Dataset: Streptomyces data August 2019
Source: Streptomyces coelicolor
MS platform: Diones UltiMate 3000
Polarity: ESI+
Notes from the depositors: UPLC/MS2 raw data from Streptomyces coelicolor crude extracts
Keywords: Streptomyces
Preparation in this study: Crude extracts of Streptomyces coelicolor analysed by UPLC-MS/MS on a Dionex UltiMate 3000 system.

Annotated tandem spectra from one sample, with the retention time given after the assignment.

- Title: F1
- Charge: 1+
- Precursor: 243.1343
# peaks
(69.071; 45)(C5H9+) (84.045; 290)(C4H6NO+)
(86.097; 852)(C5H12N+) (88.104; 10)
(110.902; 11) (129.066; 337)(C5H9N2O2+)
(130.086; 20) (141.066; 50)(C6H9N2O2+)
(144.101; 16) (158.824; 11)
(169.133; 49)(C9H17N2O+ (loss of C2H2O3)) (191.070; 12)
(197.128; 999)(C10H17N2O2+ (loss of CH2O2)) (225.123; 284)(C11H17N2O3+ (loss of H2O))
END
C11H19N2O4+; most likely C11H18N2O4 as [M+H]+. No structure assigned. Likely class: Carboxylic acids and derivatives. Confidence 0.84. Retention time: 9.2 min.
Chance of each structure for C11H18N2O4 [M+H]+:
- 3-(5-butan-2-yl-3,6-dioxopiperazin-2-yl)propanoic acid, CCC(C)C1NC(=O)C(CCC(=O)O)NC1=O, p=0.07
- PyroglutamylIsoleucine, CCC(C)C(NC(=O)C1CCC(=O)N1)C(=O)O, p=0.06
- Pyroglutamylleucine, CC(C)CC(NC(=O)C1CCC(=O)N1)C(=O)O, p=0.05
- not listed, p=0.82

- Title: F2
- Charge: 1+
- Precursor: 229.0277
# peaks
(69.070; 14) (95.086; 117)
(113.059; 22) (113.096; 10)
(127.039; 20) (141.054; 10)
(172.006; 999)(C6H6NO3S+ (loss of C2H3NO)) (181.097; 149)
(183.022; 911)(C7H7N2O2S+ (loss of CH2O2)) (193.122; 21)
(211.017; 27) (211.096; 16)
(211.131; 35) (212.037; 35)
(229.026; 26)(C8H9N2O4S+ (precursor))
END
C8H9N2O4S+; most likely C8H8N2O4S as [M+H]+. No structure assigned. Likely class: Carboxylic acids and derivatives. Confidence 0.89. Retention time: 9.9 min.
Chance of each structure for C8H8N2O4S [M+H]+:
- CC(=O)c1nc(C(=O)NCC(=O)O)cs1 (in silico), p=0.20
- not listed, p=0.80

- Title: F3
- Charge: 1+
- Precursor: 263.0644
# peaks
(72.081; 129)(C4H10N+) (107.049; 49)(C7H7O+)
(136.075; 470)(C8H10NO+) (157.076; 397)
(157.096; 54) (161.059; 184)
(175.073; 52)(C9H12NaO2+ (loss of CN2O3)) (175.086; 217)
(189.090; 37) (190.121; 104)
(199.074; 51) (203.068; 397)
(221.091; 124) (227.070; 62)
(235.143; 107) (245.079; 258)
(246.037; 999)(C10H9NNaO5+ (loss of NH3)) (263.063; 207)(C10H12N2NaO5+ (precursor))
END
The ion is C10H12N2NaO5+. Another ion of the same compound would help confirm this. Confidence 0.98. Retention time: 12.4 min.

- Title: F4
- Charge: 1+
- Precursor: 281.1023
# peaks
(85.029; 36) (95.049; 185)(C6H7O+)
(107.049; 27) (127.039; 936)(C6H7O3+)
(137.059; 417)(C8H9O2+) (155.070; 317)(C8H11O3+)
(161.059; 202)(C10H9O2+) (163.038; 592)(C9H7O3+)
(175.076; 29) (177.054; 33)
(179.070; 147)(C10H11O3+) (203.070; 114)(C12H11O3+ (loss of C2H6O3))
(221.048; 26) (221.080; 674)(C12H13O4+ (loss of C2H4O2))
(227.069; 45)(C14H11O3+ (loss of 3 H2O)) (239.091; 90)(C12H15O5+ (loss of C2H2O))
(245.080; 127)(C14H13O4+ (loss of 2 H2O)) (263.091; 999)(C14H15O5+ (loss of H2O))
END
C14H17O6+; most likely C14H16O6 as [M+H]+. No structure assigned. Confidence 0.97. Retention time: 10.4 min.
Chance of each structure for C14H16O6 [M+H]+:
- 6-(5-acetyl-4-hydroxy-6-oxopyran-2-yl)hept-2-enoic acid, CC(=O)c1c(O)cc(C(C)CCC=CC(=O)O)oc1=O, p=0.13
- tetradec-7-ene-2,4,6,9,11,13-hexone, CC(=O)CC(=O)CC(=O)C=CC(=O)CC(=O)CC(C)=O, p=0.09
- not listed, p=0.78

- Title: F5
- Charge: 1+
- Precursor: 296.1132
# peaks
(107.049; 20) (147.080; 22)
(173.060; 51)(C11H9O2+) (175.075; 184)(C11H11O2+)
(191.070; 42)(C11H11O3+) (193.085; 104)(C11H13O3+)
(201.054; 40)(C12H9O3+ (loss of C2H9NO3)) (215.070; 58)(C13H11O3+ (loss of CH7NO3))
(219.064; 270)(C12H11O4+ (loss of C2H7NO2)) (237.075; 190)(C12H13O5+ (loss of C2H5NO))
(243.064; 491)(C14H11O4+ (loss of 2 H2O + NH3)) (261.075; 999)(C14H13O5+ (loss of H2O + NH3))
(279.085; 105)(C14H15O6+ (loss of NH3))
END
The ion is C14H18NO6+. Confidence 1.00. Retention time: 11.1 min.

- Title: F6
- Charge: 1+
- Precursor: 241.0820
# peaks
(87.044; 25) (107.086; 27)
(138.018; 35) (162.054; 999)(C9H8NO2+ (loss of CH5NO3))
(180.065; 188)(C9H10NO3+ (loss of CH3NO2)) (181.122; 27)
(195.030; 36) (199.132; 21)
(205.121; 15) (206.045; 23)
(223.025; 35) (224.054; 129)(C10H10NO5+ (loss of NH3))
END
The ion is C10H13N2O5+. Confidence 1.00. Retention time: 12.2 min.

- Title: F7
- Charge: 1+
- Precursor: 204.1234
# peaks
(69.034; 31) (69.071; 70)(C5H9+)
(72.045; 185)(C3H6NO+) (86.060; 201)(C4H8NO+)
(87.081; 51)(C5H11O+) (90.055; 999)(C3H8NO2+)
(97.065; 21) (98.024; 24)
(104.071; 17) (116.034; 76)(C4H6NO3+ (loss of C5H12O))
(116.107; 119)(C6H14NO+ (loss of C3H4O3)) (126.091; 21)
(144.047; 74) (144.102; 204)(C7H14NO2+ (loss of C2H4O2))
(162.058; 38) (168.101; 51)(C9H14NO2+ (loss of 2 H2O))
(186.112; 976)(C9H16NO3+ (loss of H2O)) (204.122; 139)(C9H18NO4+ (precursor))
END
The ion is C9H18NO4+. Likely class: Carboxylic acids and derivatives. Confidence 1.00. Retention time: 9.0 min.

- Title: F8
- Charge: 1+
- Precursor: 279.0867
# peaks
(107.049; 16) (136.075; 111)
(138.081; 13) (147.080; 23)
(149.023; 157)(C8H5O3+) (173.059; 57)(C11H9O2+)
(175.075; 153)(C11H11O2+) (177.054; 21)
(191.069; 148)(C11H11O3+ (loss of C3H4O3)) (193.086; 56)(C11H13O3+ (loss of C3H2O3))
(201.054; 46)(C12H9O3+ (loss of C2H6O3)) (215.069; 154)(C13H11O3+ (loss of CH2O2 + H2O))
(219.064; 377)(C12H11O4+ (loss of C2H4O2)) (219.085; 14)
(233.091; 27) (237.076; 26)
(243.064; 999)(C14H11O4+ (loss of 2 H2O)) (261.075; 396)(C14H13O5+ (loss of H2O))
END
C14H15O6+; most likely C14H14O6 as [M+H]+. No structure assigned. Confidence 0.98. Retention time: 9.2 min.

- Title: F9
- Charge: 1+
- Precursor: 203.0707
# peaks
(81.034; 42)(C5H5O+) (95.013; 28)
(107.049; 999)(C7H7O+ (loss of C5H4O2)) (133.064; 157)(C9H9O+ (loss of C3H2O2))
(147.080; 45)(C10H11O+ (loss of C2O2)) (157.064; 74)(C11H9O+ (loss of CH2O2))
(161.059; 108)(C10H9O2+ (loss of C2H2O)) (175.075; 21)
(185.059; 65)(C12H9O2+ (loss of H2O)) (203.069; 826)(C12H11O3+ (precursor))
END
The ion is C12H11O3+. Confidence 1.00. Retention time: 13.0 min.

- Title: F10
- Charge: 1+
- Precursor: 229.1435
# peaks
(69.071; 63)(C5H9+) (83.050; 44)(C5H7O+)
(93.070; 39) (95.086; 999)(C7H11+)
(113.096; 87)(C7H13O+) (127.039; 124)(C6H7O3+)
(141.054; 71)(C7H9O3+ (loss of C5H12O)) (143.070; 82)(C7H11O3+ (loss of C5H10O))
(147.116; 31) (149.096; 45)(C10H13O+ (loss of C2H8O3))
(153.091; 65)(C9H13O2+ (loss of C3H8O2)) (172.006; 292)
(175.111; 46)(C12H15O+ (loss of 3 H2O)) (181.096; 50)
(183.022; 253) (193.122; 179)(C12H17O2+ (loss of 2 H2O))
(211.132; 280)(C12H19O3+ (loss of H2O)) (229.143; 254)(C12H21O4+ (precursor))
END
C12H21O4+; most likely C12H20O4 as [M+H]+. No structure assigned. Confidence 0.95. Retention time: 11.3 min.

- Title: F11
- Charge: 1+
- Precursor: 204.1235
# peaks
(69.071; 64) (72.045; 161)(C3H6NO+)
(87.081; 48)(C5H11O+) (90.055; 999)(C3H8NO2+)
(97.065; 24) (98.024; 23)
(100.039; 12) (116.034; 64)
(116.107; 116) (126.091; 16)
(132.101; 13)(C6H14NO2+ (loss of C3H4O2)) (144.101; 173)(C7H14NO2+ (loss of C2H4O2))
(158.118; 13)(C8H16NO2+ (loss of CH2O2)) (168.101; 43)
(186.112; 862)(C9H16NO3+ (loss of H2O)) (204.122; 131)(C9H18NO4+ (precursor))
END
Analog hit: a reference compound | CCCCC(=O)NCCC(=O)O | [M+H]+ | delta +30.0106 | +CH2O. Likely C9H17NO4, observed as [M+H]+. The formula is firmer than the structure. Retention time: 10.6 min.

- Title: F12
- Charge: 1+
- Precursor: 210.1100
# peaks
(59.050; 20) (91.055; 19)
(119.049; 36) (120.081; 16)
(121.084; 53) (125.071; 33)
(126.074; 41) (151.075; 999)(C9H11O2+ (loss of C2H5NO))
(164.016; 109) (168.101; 65)(C9H14NO2+ (loss of C2H2O))
(182.027; 23) (192.011; 263)
(193.085; 22) (210.111; 38)(C11H16NO3+ (precursor))
END
The ion is C11H16NO3+. Confidence 0.92. Retention time: 12.7 min.

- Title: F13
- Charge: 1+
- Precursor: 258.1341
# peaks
(97.065; 120)(C6H9O+) (110.060; 134)(C6H8NO+)
(116.071; 102)(C5H10NO2+) (125.059; 186)(C7H9O2+)
(128.070; 137)(C6H10NO2+) (130.065; 266)(C9H8N+)
(152.070; 219)(C8H10NO2+) (161.096; 108)(C11H13O+ (loss of CH7NO4))
(168.066; 126)(C8H10NO3+ (loss of C4H10O2)) (170.081; 105)(C8H12NO3+ (loss of C4H8O2))
(178.086; 261)(C10H12NO2+ (loss of C2H8O3)) (178.122; 252)(C11H16NO+ (loss of CH4O4))
(194.117; 255)(C11H16NO2+ (loss of CH2O2 + H2O)) (204.101; 270)(C12H14NO2+ (loss of 3 H2O))
(212.127; 354)(C11H18NO3+ (loss of CH2O2)) (222.112; 639)(C12H16NO3+ (loss of 2 H2O))
(240.122; 999)(C12H18NO4+ (loss of H2O)) (258.132; 157)(C12H20NO5+ (precursor))
END
C12H20NO5+; most likely C12H19NO5 as [M+H]+. No structure assigned. Confidence 0.95. Retention time: 10.1 min.

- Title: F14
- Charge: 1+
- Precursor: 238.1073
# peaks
(56.966; 45) (57.034; 21)(C3H5O+)
(72.081; 44) (94.029; 51)(C5H4NO+)
(123.044; 17)(C7H7O2+) (136.075; 811)(C8H10NO+)
(148.075; 18) (164.069; 21)(C9H10NO2+ (loss of C3H6O2))
(165.054; 294)(C9H9O3+ (loss of C3H7NO)) (180.065; 106)
(182.081; 321)(C9H12NO3+ (loss of C3H4O)) (192.064; 17)(C10H10NO3+ (loss of C2H6O))
(192.101; 271)(C11H14NO2+ (loss of CH2O2)) (197.128; 151)
(220.066; 46) (220.096; 50)
(233.032; 49) (238.106; 999)(C12H16NO4+ (precursor))
END
C12H15NO4, [M+H]+: CCC(=O)NC(Cc1ccc(O)cc1)C(=O)O or an isomer (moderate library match). Retention time: 9.5 min.

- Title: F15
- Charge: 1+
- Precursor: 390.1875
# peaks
(60.045; 40)(C2H6NO+) (70.889; 27)
(84.045; 136)(C4H6NO+) (86.097; 283)(C5H12N+)
(98.991; 25) (102.055; 999)(C4H8NO2+)
(110.863; 25) (112.040; 162)(C5H6NO2+)
(129.066; 27) (130.050; 281)(C5H8NO3+)
(132.102; 171)(C6H14NO2+) (143.875; 34)
(197.128; 383)(C10H17N2O2+) (199.071; 127)(C8H11N2O4+)
(241.082; 130)(C10H13N2O5+) (243.133; 318)(C11H19N2O4+)
(262.783; 30) (265.876; 32)
END
C16H28N3O8+; most likely C16H27N3O8 as [M+H]+. No structure assigned. Confidence 0.99. Retention time: 13.2 min.

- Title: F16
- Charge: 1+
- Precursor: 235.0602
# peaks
(68.998; 53)(C3HO2+) (111.008; 45)(C5H3O3+)
(119.049; 25) (121.028; 25)
(123.044; 75)(C7H7O2+) (141.018; 19)
(147.044; 633)(C9H7O2+ (loss of C3H4O3)) (149.059; 152)(C9H9O2+ (loss of C3H2O3))
(161.059; 23) (171.044; 10)
(173.059; 8) (175.038; 272)(C10H7O3+ (loss of C2H4O2))
(189.054; 98)(C11H9O3+ (loss of CH2O2)) (189.090; 18)
(193.049; 21) (217.048; 20)
(217.085; 42) (235.059; 999)(C12H11O5+ (precursor))
END
C12H11O5+; most likely C12H10O5 as [M+H]+. No structure assigned. Confidence 0.87. Retention time: 12.2 min.
Chance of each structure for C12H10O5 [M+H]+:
- Phloroglucide, Oc1cc(O)cc(-c2c(O)cc(O)cc2O)c1, p=0.10
- O=c1cc(O)cc(C(O)c2cccc(O)c2)o1 (in silico), p=0.06
- not listed, p=0.84

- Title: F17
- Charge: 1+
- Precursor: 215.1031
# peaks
(55.055; 15) (56.965; 21)
(70.029; 33) (72.081; 742)(C4H10N+)
(98.024; 342)(C4H4NO2+) (113.023; 21)
(118.086; 40)(C5H12NO2+ (loss of C4H3NO2)) (124.076; 15)
(127.075; 23) (152.070; 107)(C8H10NO2+ (loss of CH5NO2))
(155.034; 34) (169.097; 999)(C8H13N2O2+ (loss of CH2O2))
(197.044; 105) (197.079; 72)
(197.128; 15)
END
C9H15N2O4+; most likely C9H14N2O4 as [M+H]+. No structure assigned. Likely class: Carboxylic acids and derivatives. Confidence 0.99. Retention time: 9.9 min.
Chance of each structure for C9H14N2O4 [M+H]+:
- CC(C)C(NC(=O)C=CC(N)=O)C(=O)O (in silico), p=0.14
- CC(C)C(N=C(N)C=CC(=O)O)C(=O)O, p=0.07
- not listed, p=0.79

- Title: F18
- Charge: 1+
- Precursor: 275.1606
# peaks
(69.071; 11) (70.066; 20)
(74.061; 707)(C3H8NO+) (86.097; 999)(C5H12N+)
(98.060; 12) (104.053; 10)
(116.071; 383)(C5H10NO2+) (126.054; 47)(C6H8NO2+)
(132.102; 888)(C6H14NO2+) (144.065; 239)(C6H10NO3+)
(189.055; 12) (211.143; 12)
(215.034; 29) (217.049; 10)
(233.148; 12) (257.043; 20)
(257.150; 23)
END
C12H23N2O5+; most likely C12H22N2O5 as [M+H]+. No structure assigned. Likely class: Carboxylic acids and derivatives. Confidence 1.00. Retention time: 13.0 min.

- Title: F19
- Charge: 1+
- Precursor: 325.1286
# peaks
(95.013; 28) (111.008; 95)(C5H3O3+)
(111.044; 23) (113.023; 15)
(127.039; 97)(C6H7O3+) (135.044; 23)
(153.018; 999)(C7H5O4+) (179.033; 420)(C9H7O4+)
(195.101; 142)(C11H15O3+) (197.044; 285)(C9H9O5+)
(219.065; 32) (221.044; 164)(C11H9O5+)
(237.077; 14) (239.054; 468)(C11H11O6+ (loss of C5H10O))
(239.077; 21) (247.095; 19)
(307.116; 33) (325.128; 62)(C16H21O7+ (precursor))
END
C16H21O7+; most likely C16H20O7 as [M+H]+. No structure assigned. Confidence 0.86. Retention time: 10.5 min.

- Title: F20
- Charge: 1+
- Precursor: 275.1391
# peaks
(70.066; 999)(C4H8N+) (74.061; 101)(C3H8NO+)
(86.097; 141)(C5H12N+) (104.053; 25)
(116.071; 166)(C5H10NO2+) (132.081; 15)
(132.102; 95)(C6H14NO2+) (144.065; 29)
(178.086; 31) (215.033; 25)
(275.138; 112)(C15H19N2O3+ (precursor))
END
Ion formula probably C15H19N2O3+. Confidence 0.73. Retention time: 12.1 min.
Chance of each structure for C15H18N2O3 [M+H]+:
- O=C(O)C1Cc2ccccc2CN1C(=O)C1CCCN1, p=0.09
- O=C(NC1(C(=O)O)Cc2ccccc2C1)C1CCCN1 (in silico), p=0.04
- not listed, p=0.87

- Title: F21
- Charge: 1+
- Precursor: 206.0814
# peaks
(60.045; 999)(C2H6NO+) (91.055; 28)
(116.053; 29) (119.049; 221)(C8H7O+ (loss of C3H5NO2))
(136.075; 356)(C8H10NO+ (loss of C3H2O2)) (142.122; 14)
(147.044; 16) (151.057; 14)
(164.070; 606)(C9H10NO2+ (loss of C2H2O)) (178.085; 22)
(206.081; 14)(C11H12NO3+ (precursor))
END
The ion is C11H12NO3+. Confidence 1.00. Retention time: 12.3 min.

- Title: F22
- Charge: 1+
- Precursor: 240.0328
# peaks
(106.861; 5) (177.066; 27)
(180.011; 11)(C8H6NO2S+ (loss of C2H4O2)) (194.026; 260)(C9H8NO2S+ (loss of CH2O2))
(194.080; 20) (198.021; 6)
(204.011; 33)(C10H6NO2S+ (loss of 2 H2O)) (222.021; 270)(C10H8NO3S+ (loss of H2O))
(222.111; 20) (223.043; 9)
(240.032; 999)(C10H10NO4S+ (precursor))
END
C10H10NO4S+; most likely C10H9NO4S as [M+H]+. No structure assigned. Confidence 0.94. Retention time: 11.8 min.
Chance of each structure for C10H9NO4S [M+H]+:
- 3-(1,3-benzothiazol-2-yl)-2,3-dihydroxypropanoic acid, O=C(O)C(O)C(O)c1nc2ccccc2s1, p=0.19
- not listed, p=0.81

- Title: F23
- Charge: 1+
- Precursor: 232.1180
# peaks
(57.071; 229)(C4H9+) (64.982; 10)
(72.081; 43)(C4H10N+) (84.045; 191)(C4H6NO+)
(85.065; 230)(C5H9O+) (86.097; 16)
(88.040; 15) (99.044; 13)
(102.055; 199)(C4H8NO2+) (130.050; 732)(C5H8NO3+)
(148.060; 999)(C5H10NO4+ (loss of C5H8O)) (168.049; 23)
(168.102; 22) (177.054; 100)
(186.112; 19) (192.115; 11)
(210.045; 11) (232.117; 12)(C10H18NO5+ (precursor))
END
C10H18NO5+; most likely C10H17NO5 as [M+H]+. No structure assigned. Likely class: Carboxylic acids and derivatives. Confidence 0.99. Retention time: 9.7 min.
Chance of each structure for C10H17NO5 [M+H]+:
- CC(C)CC(=O)NC(CCC(=O)O)C(=O)O, p=0.32
- Glu-C5:0, CCCCC(=O)NC(CCC(=O)O)C(=O)O (in silico), p=0.03
- not listed, p=0.65
